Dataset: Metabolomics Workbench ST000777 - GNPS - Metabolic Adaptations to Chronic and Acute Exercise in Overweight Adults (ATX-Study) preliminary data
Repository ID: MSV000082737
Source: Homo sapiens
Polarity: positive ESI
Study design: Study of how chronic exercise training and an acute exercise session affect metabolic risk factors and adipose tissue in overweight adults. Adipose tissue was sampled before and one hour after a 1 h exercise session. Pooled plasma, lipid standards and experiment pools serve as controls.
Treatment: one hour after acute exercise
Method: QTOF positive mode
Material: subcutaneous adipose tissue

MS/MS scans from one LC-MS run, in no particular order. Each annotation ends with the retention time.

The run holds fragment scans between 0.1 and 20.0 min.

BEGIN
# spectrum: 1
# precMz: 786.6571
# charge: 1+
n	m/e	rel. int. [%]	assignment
1	184.0743	2
2	207.9969	1
3	243.2124	1	C18H27+
4	261.2214	1	C18H29O+
5	263.2375	1
6	287.2419	1
7	337.2732	1
8	437.3619	1
9	439.3679	1
10	463.3817	1
11	465.3916	2	C29H53O4+
12	487.3780	5	C31H51O4+
13	489.3903	15
14	491.4070	15	C31H55O4+
15	493.4229	1	C31H57O4+
16	513.3909	1
17	515.3796	1
18	515.4103	3	C33H55O4+
19	517.4244	3	C33H57O4+
20	519.4432	2	C33H59O4+
21	541.4283	1	C35H57O4+
22	543.4463	2
23	569.4554	3	C37H61O4+
24	571.4686	6
25	573.4840	1
26	575.5011	1	C37H67O4+
27	579.5295	1
28	597.4860	8	C39H65O4+
29	599.5029	11	C39H67O4+
30	601.5212	2	C39H69O4+
31	617.5337	1
32	751.6083	1
33	769.6321	10	C49H85O6+
34	786.6567	100	precursor
END
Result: Lipid: TG 46:5 (C49H84O6, [M+NH4]+). Only the total of carbons and double bonds is known. tR 9.1 min.

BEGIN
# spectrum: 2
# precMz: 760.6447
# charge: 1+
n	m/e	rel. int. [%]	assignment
1	135.1171	1
2	184.0730	2
3	261.2216	1	C18H29O+
4	263.2369	1
5	317.2468	1
6	461.3617	2	C29H49O4+
7	463.3763	23	C29H51O4+
8	465.3923	14	C29H53O4+
9	469.4021	1
10	487.3783	1
11	489.3949	10	C31H53O4+
12	515.4067	2	C33H55O4+
13	517.4233	14	C33H57O4+
14	519.4396	2	C33H59O4+
15	543.4385	11	C35H59O4+
16	545.4543	11	C35H61O4+
17	547.4728	2	C35H63O4+
18	571.4666	2
19	573.4857	9	C37H65O4+
20	599.5015	8	C39H67O4+
21	725.6069	2	C47H81O5+
22	743.6183	11	C47H83O6+
23	758.2145	1
24	760.6440	100	precursor
END
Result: [M+NH4]+ of TG 44:4, C47H82O6 (rule-based lipid annotation). Sum composition; the individual chains are not resolved. tR 9.0 min.

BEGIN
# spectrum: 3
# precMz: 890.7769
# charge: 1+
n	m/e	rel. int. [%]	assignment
1	573.4850	28	C37H65O4+
2	575.5026	33	C37H67O4+
3	577.5173	4	C37H69O4+
4	599.5012	25
5	601.5153	27
6	603.5314	2
7	617.5092	2
8	837.7317	5	C55H97O5+
9	855.7408	100	C55H99O6+
10	873.7495	9	C55H101O7+
11	890.7758	46	precursor
END
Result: Ion C55H104NO7+, likely [M+NH4]+ of C55H100O7; structure open. Likely class: Glycerolipids. Confidence 0.97. tR 9.1 min.

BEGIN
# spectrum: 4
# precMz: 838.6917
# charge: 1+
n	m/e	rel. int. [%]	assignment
1	203.1799	1
2	257.2097	1
3	287.2377	1
4	335.2552	1
5	337.2775	1
6	491.4087	1	C31H55O4+
7	493.4230	1
8	495.4437	1
9	517.4241	11	C33H57O4+
10	519.4405	7	C33H59O4+
11	521.4535	1
12	523.4697	13	C33H63O4+
13	537.4507	1	C33H61O5+
14	541.4231	4	C35H57O4+
15	543.4384	4	C35H59O4+
16	545.4538	2	C35H61O4+
17	551.5004	4
18	565.4824	25	C35H65O5+
19	567.4393	1	C37H59O4+
20	577.5186	2	C37H69O4+
21	579.5247	1
22	593.5138	9	C37H69O5+
23	595.4734	1	C39H63O4+
24	597.4858	2	C39H65O4+
25	599.5084	1
26	621.4897	3	C41H65O4+
27	623.5064	2	C41H67O4+
28	756.6242	1
29	761.5048	3
30	773.5445	2
31	778.5883	1
32	791.5488	1
33	803.6487	1
34	821.6622	6	C53H89O6+
35	821.7130	2
36	838.6910	100	precursor
END
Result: triacylglycerol; TG 50:7; C53H88O6; [M+NH4]+. tR 9.3 min.

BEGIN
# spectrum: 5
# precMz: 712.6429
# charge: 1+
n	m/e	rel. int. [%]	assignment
1	183.1749	4	C12H23O+
2	211.2062	3
3	439.3773	57	C27H51O4+
4	467.4080	72	C29H55O4+
5	495.4389	100	C31H59O4+
6	523.4714	16	C33H63O4+
7	712.6419	32	precursor
END
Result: triacylglycerol; TG 40:0; C43H82O6; [M+NH4]+. tR 9.4 min.

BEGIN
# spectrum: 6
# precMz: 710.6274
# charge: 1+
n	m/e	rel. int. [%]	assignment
1	183.1739	2
2	411.3465	37	C25H47O4+
3	437.3623	75	C27H49O4+
4	439.3779	19	C27H51O4+
5	465.3937	46	C29H53O4+
6	467.4087	11	C29H55O4+
7	493.4247	78	C31H57O4+
8	495.4406	44	C31H59O4+
9	521.4561	31	C33H61O4+
10	523.4723	19	C33H63O4+
11	549.4871	16	C35H65O4+
12	577.5179	28	C37H69O4+
13	693.6010	3
14	710.6265	100	precursor
END
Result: triacylglycerol; TG 40:1; C43H80O6; [M+NH4]+. Sum composition; the individual chains are not resolved. tR 9.2 min.

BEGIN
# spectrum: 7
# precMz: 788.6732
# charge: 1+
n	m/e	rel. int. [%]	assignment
1	121.1012	1
2	243.2121	1	C18H27+
3	257.2127	1
4	261.2217	2	C18H29O+
5	263.2359	1
6	285.2437	1
7	313.2755	1
8	439.3760	1	C27H51O4+
9	465.3919	1	C29H53O4+
10	467.4085	4	C29H55O4+
11	487.3809	1
12	489.3915	8	C31H53O4+
13	491.4074	9	C31H55O4+
14	493.4236	19	C31H57O4+
15	495.4398	1	C31H59O4+
16	515.4084	13	C33H55O4+
17	517.4229	7	C33H57O4+
18	519.4397	3	C33H59O4+
19	521.4574	2	C33H61O4+
20	543.4384	4	C35H59O4+
21	545.4541	3	C35H61O4+
22	547.4697	2	C35H63O4+
23	571.4692	9	C37H63O4+
24	573.4854	14	C37H65O4+
25	575.5011	4	C37H67O4+
26	577.5192	1
27	599.5004	4	C39H67O4+
28	601.5164	8	C39H69O4+
29	603.5289	1
30	627.5444	1
31	753.6339	2
32	771.6444	11
33	786.1597	1
34	788.6725	100	precursor
END
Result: triacylglycerol; TG 46:4; C49H86O6; [M+NH4]+. tR 9.4 min.

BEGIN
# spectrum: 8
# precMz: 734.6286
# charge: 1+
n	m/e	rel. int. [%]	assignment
1	183.1737	2
2	261.2208	3	C18H29O+
3	263.2372	2
4	435.3456	8	C27H47O4+
5	437.3624	27	C27H49O4+
6	439.3778	18	C27H51O4+
7	463.3780	3	C29H51O4+
8	489.3934	8	C31H53O4+
9	491.4097	2
10	517.4244	63	C33H57O4+
11	519.4393	29	C33H59O4+
12	521.4566	2
13	545.4566	3	C35H61O4+
14	547.4719	8	C35H63O4+
15	573.4893	2
16	601.5179	8	C39H69O4+
17	699.5916	2
18	717.6014	9	C45H81O6+
19	734.6277	100	precursor
END
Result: [M+NH4]+ of TG 42:3, C45H80O6 (rule-based lipid annotation). Sum composition; the individual chains are not resolved. tR 8.9 min.

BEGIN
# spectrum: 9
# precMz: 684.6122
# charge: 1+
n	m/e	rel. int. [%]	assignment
1	183.1741	3
2	439.3783	40	C27H51O4+
3	467.4093	100	C29H55O4+
4	495.4406	2
5	684.6130	40	precursor
END
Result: [M+NH4]+ of TG 38:0, C41H78O6 (rule-based lipid annotation). tR 9.0 min.

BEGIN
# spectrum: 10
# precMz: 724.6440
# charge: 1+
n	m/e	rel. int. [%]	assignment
1	183.1756	1
2	239.2356	1
3	425.3606	14	C26H49O4+
4	437.3600	4
5	439.3764	7	C27H51O4+
6	451.3773	21	C28H51O4+
7	453.3929	7	C28H53O4+
8	465.3931	18	C29H53O4+
9	467.4083	3	C29H55O4+
10	479.4091	16	C30H55O4+
11	481.4258	7	C30H57O4+
12	493.4232	5	C31H57O4+
13	495.4377	3
14	507.4397	34	C32H59O4+
15	509.4562	10	C32H61O4+
16	521.4563	9	C33H61O4+
17	523.4694	4	C33H63O4+
18	535.4744	8	C34H63O4+
19	537.4897	5	C34H65O4+
20	549.4885	8	C35H65O4+
21	563.5024	5	C36H67O4+
22	577.5176	5	C37H69O4+
23	591.5311	1
24	707.6172	2	C44H83O6+
25	724.6432	100	precursor
END
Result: Level 3: TG 41:1 | C44H82O6 | [M+NH4]+. tR 9.3 min.

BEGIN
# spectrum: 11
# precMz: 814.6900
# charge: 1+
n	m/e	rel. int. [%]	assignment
1	163.1481	1
2	183.1723	1
3	243.2112	1
4	257.2102	1
5	261.2218	2	C18H29O+
6	263.2360	1
7	317.2485	1
8	337.2714	1
9	467.4046	1
10	493.4224	4
11	515.4067	4	C33H55O4+
12	517.4229	21	C33H57O4+
13	519.4387	26	C33H59O4+
14	521.4517	5
15	541.4211	2
16	543.4371	3
17	545.4587	1	C35H61O4+
18	547.4716	1	C35H63O4+
19	569.4573	2	C37H61O4+
20	571.4693	2	C37H63O4+
21	573.4858	1	C37H65O4+
22	597.4848	21	C39H65O4+
23	599.5002	9	C39H67O4+
24	601.5118	1
25	625.5195	1
26	779.6475	3
27	797.6604	16
28	812.0798	1
29	814.6880	100	precursor
END
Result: Level 3: TG 48:5 | C51H88O6 | [M+NH4]+. tR 9.5 min.

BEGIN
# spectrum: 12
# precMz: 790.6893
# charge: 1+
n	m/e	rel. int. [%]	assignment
1	263.2371	3
2	491.4098	25	C31H55O4+
3	493.4256	67	C31H57O4+
4	495.4400	4	C31H59O4+
5	517.4255	12	C33H57O4+
6	519.4409	80	C33H59O4+
7	521.4580	2
8	545.4564	15	C35H61O4+
9	547.4724	33	C35H63O4+
10	573.4882	63	C37H65O4+
11	575.5030	19	C37H67O4+
12	601.5198	11	C39H69O4+
13	603.5358	2
14	755.6552	2
15	773.6636	12	C49H89O6+
16	790.6902	100	precursor
END
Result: Lipid: TG 46:3 (C49H88O6, [M+NH4]+). Sum composition; the individual chains are not resolved. tR 9.5 min.

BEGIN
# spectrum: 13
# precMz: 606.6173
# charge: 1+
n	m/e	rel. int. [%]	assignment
1	266.2833	26	C18H36N+
2	284.2935	4	C18H38NO+
3	340.3575	9	C22H46NO+
4	588.6046	25	C40H78NO+
5	606.6161	100	precursor
END
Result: The ion is C40H80NO2+. Likely class: Sphingolipids. Confidence 1.00. tR 8.5 min.

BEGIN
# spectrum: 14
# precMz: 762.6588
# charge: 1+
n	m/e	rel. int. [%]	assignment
1	135.1172	1
2	184.0732	2
3	243.2112	1
4	257.2118	1
5	261.2215	3	C18H29O+
6	263.2367	2	C18H31O+
7	285.2431	1
8	317.2467	1
9	439.3771	1
10	463.3773	6	C29H51O4+
11	465.3935	30	C29H53O4+
12	467.4090	26	C29H55O4+
13	489.3932	32	C31H53O4+
14	491.4087	5	C31H55O4+
15	493.4274	2	C31H57O4+
16	517.4243	26	C33H57O4+
17	519.4401	4	C33H59O4+
18	521.4566	1
19	545.4561	24	C35H61O4+
20	547.4717	13	C35H63O4+
21	549.4866	2	C35H65O4+
22	573.4855	10	C37H65O4+
23	575.5024	30	C37H67O4+
24	577.5159	1
25	601.5200	3	C39H69O4+
26	727.6225	3	C47H83O5+
27	745.6321	10	C47H85O6+
28	762.6571	100	precursor
END
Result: Level 3: TG 44:3 | C47H84O6 | [M+NH4]+. Only the total of carbons and double bonds is known. tR 9.3 min.

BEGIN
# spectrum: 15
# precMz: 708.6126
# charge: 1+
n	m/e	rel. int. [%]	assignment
1	183.1745	2
2	263.2337	1
3	409.3309	7	C25H45O4+
4	411.3466	15	C25H47O4+
5	435.3418	3
6	437.3629	12	C27H49O4+
7	463.3767	5	C29H51O4+
8	465.3928	10	C29H53O4+
9	491.4087	43	C31H55O4+
10	493.4239	16	C31H57O4+
11	519.4391	23	C33H59O4+
12	521.4554	6	C33H61O4+
13	547.4667	2
14	575.5035	3	C37H67O4+
15	691.5914	2	C43H79O6+
16	708.6137	100	precursor
END
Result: Level 3: TG 40:2 | C43H78O6 | [M+NH4]+. Only the total of carbons and double bonds is known. tR 8.8 min.

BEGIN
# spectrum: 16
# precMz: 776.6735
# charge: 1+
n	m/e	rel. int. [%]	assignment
1	245.2270	1
2	261.2195	1
3	263.2382	1	C18H31O+
4	337.2725	1
5	477.3940	7	C30H53O4+
6	479.4084	22	C30H55O4+
7	481.4258	5	C30H57O4+
8	489.3914	1	C31H53O4+
9	491.4086	6	C31H55O4+
10	493.4227	2	C31H57O4+
11	503.4066	3
12	505.4218	8
13	517.4263	9	C33H57O4+
14	519.4380	5	C33H59O4+
15	521.4599	1	C33H61O4+
16	531.4340	2
17	533.4536	4	C34H61O4+
18	545.4573	3	C35H61O4+
19	547.4703	3	C35H63O4+
20	559.4681	13
21	561.4852	9	C36H65O4+
22	573.4875	4	C37H65O4+
23	575.4998	5
24	587.5044	4	C38H67O4+
25	589.5210	3	C38H69O4+
26	591.3455	1
27	601.5164	5	C39H69O4+
28	716.4548	1
29	718.5926	1
30	741.6390	1	C48H85O5+
31	759.6442	5
32	776.6729	100	precursor
END
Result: triacylglycerol; TG 45:3; C48H86O6; [M+NH4]+. Sum composition; the individual chains are not resolved. tR 9.4 min.

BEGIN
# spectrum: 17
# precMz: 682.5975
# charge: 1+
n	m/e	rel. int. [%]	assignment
1	183.1739	2
2	383.3145	10	C23H43O4+
3	409.3320	5	C25H45O4+
4	411.3467	7	C25H47O4+
5	437.3618	22	C27H49O4+
6	439.3773	16	C27H51O4+
7	465.3927	76	C29H53O4+
8	467.4093	26	C29H55O4+
9	493.4231	18	C31H57O4+
10	495.4420	2
11	521.4529	15
12	549.4883	3
13	665.5651	2
14	682.5955	100	precursor
END
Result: Lipid: TG 38:1 (C41H76O6, [M+NH4]+). tR 8.7 min.
